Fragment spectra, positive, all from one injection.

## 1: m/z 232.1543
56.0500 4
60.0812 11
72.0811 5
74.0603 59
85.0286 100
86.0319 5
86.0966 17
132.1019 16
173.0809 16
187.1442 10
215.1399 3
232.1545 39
Lipid: CAR 4:0 (C11H21NO4, [M+H]+). It comes off at 0.6 min.
Fragment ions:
  56.0500 C3H6N+
  60.0812 C3H10N+
  72.0811 C4H10N+
  74.0603 C3H8NO+
  85.0286 C4H5O2+
  86.0966 C5H12N+
  132.1019 C6H14NO2+
  173.0809 C8H13O4+ (C3H9N lost)
  232.1545 C11H22NO4+ (precursor)

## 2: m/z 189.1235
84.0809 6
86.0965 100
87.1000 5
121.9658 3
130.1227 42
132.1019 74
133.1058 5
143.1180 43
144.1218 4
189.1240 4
Ion C8H17N2O3+, likely [M+H]+ of C8H16N2O3; structure open. It comes off at 0.6 min.
Candidates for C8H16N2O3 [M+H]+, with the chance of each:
  Gly-Ile, CCC(C)C(NC(=O)CN)C(=O)O, p=15%
  Gly-Leu, CC(C)CC(NC(=O)CN)C(=O)O, p=12%
  none of these, p=73%
Fragment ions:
  84.0809 C5H10N+
  86.0965 C5H12N+
  130.1227 C7H16NO+ (CHNO2 lost)
  132.1019 C6H14NO2+ (C2H3NO lost)
  143.1180 C7H15N2O+ (CH2O2 lost)
  189.1240 C8H17N2O3+ (precursor)

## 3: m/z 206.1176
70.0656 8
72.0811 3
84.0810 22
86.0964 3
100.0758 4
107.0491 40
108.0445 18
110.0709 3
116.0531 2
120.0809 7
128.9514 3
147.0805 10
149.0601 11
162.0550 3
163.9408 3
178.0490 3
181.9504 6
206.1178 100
Composition C12H16NO2+; not identified further. It comes off at 0.6 min.
Candidates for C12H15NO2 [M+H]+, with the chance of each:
  N-cyclopropyl-3-(4-hydroxyphenyl)propanamide, O=C(CCc1ccc(O)cc1)NC1CC1, p=41%
  none of these, p=59%
Fragment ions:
  70.0656 C4H8N+
  72.0811 C4H10N+
  84.0810 C5H10N+
  86.0964 C5H12N+
  100.0758 C5H10NO+
  107.0491 C7H7O+ (C5H9NO lost)
  108.0445 C6H6NO+ (C6H10O lost)
  120.0809 C8H10N+ (C4H6O2 lost)
  147.0805 C10H11O+ (C2H5NO lost)
  149.0601 C9H9O2+ (C3H7N lost)
  162.0550 C9H8NO2+ (C3H8 lost)
  206.1178 C12H16NO2+ (precursor)

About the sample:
Organism: Mus musculus
Acquired on: Q Exactive
Preparation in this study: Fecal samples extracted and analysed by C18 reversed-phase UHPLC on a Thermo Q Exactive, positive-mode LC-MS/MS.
Sample metadata: material: feces; treatment: sleep disruption; latitude and longitude as deposited: 42.06 N, 87.67 W; strain: C57BL/6N; medium: regular chow diet; method: C18 RP UHPLC, Q Exactive, positive mode; time: before sleep disruption
Title: ONR MouseStudy
MassIVE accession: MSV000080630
